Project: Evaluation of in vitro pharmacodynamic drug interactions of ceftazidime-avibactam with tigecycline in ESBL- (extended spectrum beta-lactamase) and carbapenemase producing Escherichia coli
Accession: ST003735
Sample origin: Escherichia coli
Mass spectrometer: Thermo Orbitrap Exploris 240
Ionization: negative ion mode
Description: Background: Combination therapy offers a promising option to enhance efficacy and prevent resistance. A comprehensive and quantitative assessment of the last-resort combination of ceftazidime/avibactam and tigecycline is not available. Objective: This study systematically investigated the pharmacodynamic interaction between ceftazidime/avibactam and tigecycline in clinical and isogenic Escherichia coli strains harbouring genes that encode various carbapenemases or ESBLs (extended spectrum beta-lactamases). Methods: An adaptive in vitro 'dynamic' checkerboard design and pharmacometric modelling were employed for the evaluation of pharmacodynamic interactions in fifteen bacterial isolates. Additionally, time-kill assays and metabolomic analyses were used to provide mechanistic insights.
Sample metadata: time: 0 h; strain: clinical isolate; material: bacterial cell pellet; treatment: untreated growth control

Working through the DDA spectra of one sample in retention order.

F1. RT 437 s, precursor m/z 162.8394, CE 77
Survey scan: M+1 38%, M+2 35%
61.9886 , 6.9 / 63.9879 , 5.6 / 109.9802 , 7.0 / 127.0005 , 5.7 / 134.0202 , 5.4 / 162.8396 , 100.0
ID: No annotation.

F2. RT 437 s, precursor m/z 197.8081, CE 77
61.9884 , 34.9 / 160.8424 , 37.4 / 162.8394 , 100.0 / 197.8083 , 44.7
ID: Not annotated.

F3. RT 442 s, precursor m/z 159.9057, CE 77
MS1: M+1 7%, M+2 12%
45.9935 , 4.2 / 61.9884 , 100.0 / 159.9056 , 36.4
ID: No confident match or formula.

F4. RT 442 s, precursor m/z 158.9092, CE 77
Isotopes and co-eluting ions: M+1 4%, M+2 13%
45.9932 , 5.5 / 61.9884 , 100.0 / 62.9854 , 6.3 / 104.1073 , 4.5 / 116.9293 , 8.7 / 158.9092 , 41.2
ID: No confident match or formula.

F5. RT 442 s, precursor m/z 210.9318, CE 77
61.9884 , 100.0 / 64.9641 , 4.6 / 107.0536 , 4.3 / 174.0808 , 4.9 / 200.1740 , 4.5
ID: No confident match or formula.

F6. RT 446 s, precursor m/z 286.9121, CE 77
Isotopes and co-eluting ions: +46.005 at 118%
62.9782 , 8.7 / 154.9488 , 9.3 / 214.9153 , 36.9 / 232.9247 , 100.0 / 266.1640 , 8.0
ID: Not annotated.

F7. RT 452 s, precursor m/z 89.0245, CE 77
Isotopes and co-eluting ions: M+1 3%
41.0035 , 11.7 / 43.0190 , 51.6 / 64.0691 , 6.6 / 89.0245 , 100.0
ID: The ion is C3H5O3-. Confidence 1.00.
Peaks:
  41.0035 C2HO- loss of CH4O2
  43.0190 C2H3O- loss of CH2O2
  89.0245 precursor

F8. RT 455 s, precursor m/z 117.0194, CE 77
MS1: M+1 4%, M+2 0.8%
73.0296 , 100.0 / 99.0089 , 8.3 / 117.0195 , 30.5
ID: Likely formula C4H6O4 ([M-H]-, ion C4H5O4-). Confidence 0.94.
Peaks:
  73.0296 C3H5O2- loss of CO2
  99.0089 C4H3O3- loss of H2O
  117.0195 precursor
Ranked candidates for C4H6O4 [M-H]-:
  0.48 Succinic acid, O=C(O)CCC(=O)O
  0.05 Methylmalonic acid, CC(C(=O)O)C(=O)O
  0.47 other

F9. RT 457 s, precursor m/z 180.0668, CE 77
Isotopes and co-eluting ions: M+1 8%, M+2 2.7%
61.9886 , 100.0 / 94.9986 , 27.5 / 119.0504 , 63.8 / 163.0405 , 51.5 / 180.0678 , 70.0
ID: The ion is C9H10NO3-. Confidence 1.00.
Peaks:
  119.0504 C8H7O- loss of CH3NO2
  163.0405 C9H7O3- loss of NH3
  180.0678 precursor

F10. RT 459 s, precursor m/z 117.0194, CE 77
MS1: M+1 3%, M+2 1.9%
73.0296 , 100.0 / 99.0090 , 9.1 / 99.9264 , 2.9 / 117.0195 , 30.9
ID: Likely formula C4H6O4 ([M-H]-, ion C4H5O4-). Confidence 0.96.
Peaks:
  73.0296 C3H5O2- loss of CO2
  99.0090 C4H3O3- loss of H2O
  117.0195 precursor
Ranked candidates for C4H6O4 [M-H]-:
  0.36 Succinic acid, O=C(O)CCC(=O)O
  0.64 other

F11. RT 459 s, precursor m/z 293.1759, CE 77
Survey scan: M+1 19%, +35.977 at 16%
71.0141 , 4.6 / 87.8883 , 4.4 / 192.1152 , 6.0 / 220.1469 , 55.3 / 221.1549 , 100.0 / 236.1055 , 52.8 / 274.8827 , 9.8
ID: Not annotated.

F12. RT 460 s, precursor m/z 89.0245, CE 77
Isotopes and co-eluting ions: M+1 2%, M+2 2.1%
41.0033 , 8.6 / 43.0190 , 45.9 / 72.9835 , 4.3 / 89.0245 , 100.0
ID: The ion is C3H5O3-. Confidence 1.00.
Peaks:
  41.0033 C2HO- loss of CH4O2
  43.0190 C2H3O- loss of CH2O2
  89.0245 precursor

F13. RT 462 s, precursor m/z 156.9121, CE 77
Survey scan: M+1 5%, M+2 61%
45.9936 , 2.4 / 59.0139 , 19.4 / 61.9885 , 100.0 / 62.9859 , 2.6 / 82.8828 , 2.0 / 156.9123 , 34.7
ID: Not annotated.

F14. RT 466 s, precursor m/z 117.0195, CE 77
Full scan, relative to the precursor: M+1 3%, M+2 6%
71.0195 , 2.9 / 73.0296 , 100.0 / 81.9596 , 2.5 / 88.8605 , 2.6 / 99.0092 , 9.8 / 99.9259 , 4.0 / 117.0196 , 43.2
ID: Likely formula C4H6O4 ([M-H]-, ion C4H5O4-). Confidence 0.96.
Peaks:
  73.0296 C3H5O2- loss of CO2
  99.0092 C4H3O3- loss of H2O
  117.0196 precursor
Ranked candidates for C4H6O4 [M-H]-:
  0.36 Succinic acid, O=C(O)CCC(=O)O
  0.64 other

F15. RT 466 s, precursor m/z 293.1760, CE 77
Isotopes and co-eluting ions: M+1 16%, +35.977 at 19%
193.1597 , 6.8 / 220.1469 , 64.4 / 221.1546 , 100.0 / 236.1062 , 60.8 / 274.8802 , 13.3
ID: Formula only (level 4): ion C17H25O4-; adduct uncertain.
Peaks:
  193.1597 C13H21O-
  220.1469 C14H20O2-•
  221.1546 C14H21O2- loss of C3H4O2
  236.1062 C13H16O4-•

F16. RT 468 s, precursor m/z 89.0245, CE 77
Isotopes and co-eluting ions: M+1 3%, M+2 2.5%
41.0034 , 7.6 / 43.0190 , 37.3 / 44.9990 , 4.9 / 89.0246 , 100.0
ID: The ion is C3H5O3-. Confidence 1.00.
Peaks:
  41.0034 C2HO- loss of CH4O2
  43.0190 C2H3O- loss of CH2O2
  44.9990 CHO2- loss of C2H4O
  89.0246 precursor

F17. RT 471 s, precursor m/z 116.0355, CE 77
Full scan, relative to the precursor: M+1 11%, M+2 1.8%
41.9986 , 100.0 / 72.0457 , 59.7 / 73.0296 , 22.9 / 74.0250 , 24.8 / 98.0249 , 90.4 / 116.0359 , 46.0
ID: The ion is C4H6NO3-. Confidence 1.00.
Peaks:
  41.9986 CNO- loss of C3H6O2
  72.0457 C3H6NO- loss of CO2
  73.0296 C3H5O2- loss of HNCO
  74.0250 C2H4NO2- loss of C2H2O
  98.0249 C4H4NO2- loss of H2O
  116.0359 precursor

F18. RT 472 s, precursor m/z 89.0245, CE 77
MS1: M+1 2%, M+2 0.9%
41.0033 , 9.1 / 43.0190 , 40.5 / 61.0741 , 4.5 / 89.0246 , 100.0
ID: The ion is C3H5O3-. Confidence 1.00.
Peaks:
  41.0033 C2HO- loss of CH4O2
  43.0190 C2H3O- loss of CH2O2
  89.0246 precursor
